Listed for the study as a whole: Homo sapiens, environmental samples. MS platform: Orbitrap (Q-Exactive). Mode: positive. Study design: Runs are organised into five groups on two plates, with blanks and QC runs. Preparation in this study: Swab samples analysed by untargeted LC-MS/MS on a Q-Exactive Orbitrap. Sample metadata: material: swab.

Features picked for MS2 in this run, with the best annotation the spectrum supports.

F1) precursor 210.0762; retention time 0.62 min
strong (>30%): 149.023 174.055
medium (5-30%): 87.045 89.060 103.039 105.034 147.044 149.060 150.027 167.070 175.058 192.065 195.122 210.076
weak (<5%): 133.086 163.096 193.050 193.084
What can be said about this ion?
Composition C10H12NO4+; not identified further. (p = 1.00).
Annotated peaks: 87.045 = C4H7O2+ loss of C6H5NO2 | 89.060 = C4H9O2+ loss of C6H3NO2 | 103.039 = C4H7O3+ loss of C6H5NO | 105.034 = C7H5O+ loss of C3H7NO3 | 147.044 = C9H7O2+ loss of CH5NO2 | 149.023 = C8H5O3+ loss of C2H7NO | 149.060 = C9H9O2+ loss of CH3NO2 | 167.070 = C9H11O3+ loss of HNCO | 174.055 = C10H8NO2+ loss of 2 H2O | 192.065 = C10H10NO3+ loss of H2O | 193.050 = C10H9O4+ loss of NH3 | 210.076 = C10H12NO4+ precursor

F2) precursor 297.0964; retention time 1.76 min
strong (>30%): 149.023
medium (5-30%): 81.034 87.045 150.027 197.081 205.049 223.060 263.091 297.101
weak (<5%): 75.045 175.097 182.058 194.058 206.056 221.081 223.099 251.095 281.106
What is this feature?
Composition C14H17O7+; not identified further. Likely class: Benzene and substituted derivatives. (p = 0.99).
Annotated peaks: 81.034 = C5H5O+ | 87.045 = C4H7O2+ | 149.023 = C8H5O3+ loss of C6H12O4 | 197.081 = C10H13O4+ loss of C4H4O3 | 205.049 = C11H9O4+ loss of C3H8O3 | 221.081 = C12H13O4+ loss of C2H4O3 | 223.060 = C11H11O5+ loss of C3H6O2 | 297.101 = C14H17O7+ precursor

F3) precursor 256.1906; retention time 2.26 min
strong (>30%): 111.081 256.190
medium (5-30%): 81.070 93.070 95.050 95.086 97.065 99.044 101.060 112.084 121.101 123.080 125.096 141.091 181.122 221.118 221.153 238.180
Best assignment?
Composition C14H26NO3+; not identified further. (p = 0.99).
Annotated peaks: 81.070 = C6H9+ loss of C8H17NO3 | 93.070 = C7H9+ loss of C7H17NO3 | 95.050 = C6H7O+ loss of C8H19NO2 | 95.086 = C7H11+ loss of C7H15NO3 | 97.065 = C6H9O+ loss of C8H17NO2 | 99.044 = C5H7O2+ loss of C9H19NO | 101.060 = C5H9O2+ loss of C9H17NO | 111.081 = C7H11O+ loss of C7H15NO2 | 121.101 = C9H13+ loss of C5H13NO3 | 141.091 = C8H13O2+ loss of C6H13NO | 181.122 = C11H17O2+ loss of C3H9NO | 221.153 = C14H21O2+ loss of H2O + NH3 | 238.180 = C14H24NO2+ loss of H2O | 256.190 = C14H26NO3+ precursor

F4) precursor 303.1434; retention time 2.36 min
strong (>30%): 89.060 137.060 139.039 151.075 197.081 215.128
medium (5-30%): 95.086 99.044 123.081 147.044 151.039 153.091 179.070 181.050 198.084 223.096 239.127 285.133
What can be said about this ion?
Ion formula probably C14H23O7+. (p = 0.65).
Annotated peaks: 89.060 = C4H9O2+ | 95.086 = C7H11+ | 99.044 = C5H7O2+ | 137.060 = C8H9O2+ loss of C6H14O5 | 139.039 = C7H7O3+ loss of C7H16O4 | 147.044 = C9H7O2+ loss of C5H16O5 | 151.039 = C8H7O3+ loss of C6H16O4 | 151.075 = C9H11O2+ loss of C5H12O5 | 153.091 = C9H13O2+ loss of C5H10O5 | 197.081 = C10H13O4+ loss of C4H10O3 | 215.128 = C11H19O4+ loss of C3H4O3 | 223.096 = C12H15O4+ loss of C2H8O3 | 239.127 = C13H19O4+ loss of CH2O2 + H2O | 285.133 = C14H21O6+ loss of H2O

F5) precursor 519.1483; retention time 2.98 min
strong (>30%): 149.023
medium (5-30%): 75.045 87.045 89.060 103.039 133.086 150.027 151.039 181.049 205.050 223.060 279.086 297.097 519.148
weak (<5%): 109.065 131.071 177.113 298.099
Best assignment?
Likely formula C23H28O12 ([M+Na]+, ion C23H28NaO12+). Likely class: Tannins. Another ion of the same compound would help confirm this. (p = 0.91).
Annotated peaks: 75.045 = C3H7O2+ | 87.045 = C4H7O2+ | 89.060 = C4H9O2+ | 103.039 = C4H7O3+ | 133.086 = C6H13O3+ | 149.023 = C8H5O3+ | 151.039 = C8H7O3+ | 181.049 = C9H9O4+ | 205.050 = C11H9O4+ | 223.060 = C11H11O5+ | 279.086 = C14H15O6+ | 297.097 = C14H17O7+ | 519.148 = C23H28NaO12+ precursor

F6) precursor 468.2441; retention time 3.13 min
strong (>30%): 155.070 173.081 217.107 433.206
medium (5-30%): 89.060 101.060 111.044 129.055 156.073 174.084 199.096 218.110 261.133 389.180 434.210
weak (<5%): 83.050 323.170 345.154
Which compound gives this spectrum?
Likely formula C20H34O11 ([M+NH4]+, ion C20H38NO11+). Likely class: Carboxylic acids and derivatives. (p = 0.97).
Annotated peaks: 83.050 = C5H7O+ | 89.060 = C4H9O2+ | 101.060 = C5H9O2+ | 111.044 = C6H7O2+ | 129.055 = C6H9O3+ | 155.070 = C8H11O3+ | 173.081 = C8H13O4+ | 199.096 = C10H15O4+ | 217.107 = C10H17O5+ | 261.133 = C12H21O6+ | 389.180 = C18H29O9+ loss of C2H9NO2 | 433.206 = C20H33O10+ loss of H2O + NH3
Structure candidates for C20H34O11 [M+NH4]+, most likely first: O=C(O)CCCCC(=O)OCCOCCOCCOCCOC(=O)CCCCC(=O)O 0.07 | O=C(CCCCC(=O)OCCOCCOC(=O)CCCCC(=O)OCCO)OCCO (in silico) 0.05 | none of these 0.88

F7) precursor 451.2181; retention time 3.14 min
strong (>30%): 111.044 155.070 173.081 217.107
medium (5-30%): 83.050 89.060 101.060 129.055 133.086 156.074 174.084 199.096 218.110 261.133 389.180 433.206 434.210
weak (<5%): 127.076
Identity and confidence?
Likely formula C20H34O11 ([M+H]+, ion C20H35O11+). Likely class: Carboxylic acids and derivatives. (p = 0.99).
Annotated peaks: 83.050 = C5H7O+ | 89.060 = C4H9O2+ | 101.060 = C5H9O2+ | 111.044 = C6H7O2+ | 127.076 = C7H11O2+ | 129.055 = C6H9O3+ | 133.086 = C6H13O3+ | 155.070 = C8H11O3+ | 173.081 = C8H13O4+ | 199.096 = C10H15O4+ | 217.107 = C10H17O5+ | 261.133 = C12H21O6+ loss of C8H14O5 | 389.180 = C18H29O9+ loss of C2H6O2 | 433.206 = C20H33O10+ loss of H2O
Structure candidates for C20H34O11 [M+H]+, most likely first: O=C(O)CCCCC(=O)OCCOCCOC(=O)CCCCC(=O)OCCOCCO (in silico) 0.08 | O=C(CCCCC(=O)OCCOCCOC(=O)CCCCC(=O)OCCO)OCCO (in silico) 0.06 | none of these 0.86

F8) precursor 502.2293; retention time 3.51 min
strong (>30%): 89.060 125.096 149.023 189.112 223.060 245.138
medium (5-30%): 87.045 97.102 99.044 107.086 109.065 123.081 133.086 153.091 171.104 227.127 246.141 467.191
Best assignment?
Likely formula C23H32O11 ([M+NH4]+, ion C23H36NO11+). (p = 0.98).
Annotated peaks: 87.045 = C4H7O2+ | 89.060 = C4H9O2+ | 97.102 = C7H13+ | 99.044 = C5H7O2+ | 107.086 = C8H11+ | 109.065 = C7H9O+ | 133.086 = C6H13O3+ | 149.023 = C8H5O3+ | 153.091 = C9H13O2+ | 171.104 = C12H13N+• | 189.112 = C9H17O4+ | 223.060 = C11H11O5+ | 227.127 = C12H19O4+ | 245.138 = C12H21O5+ | 467.191 = C23H31O10+ loss of H2O + NH3
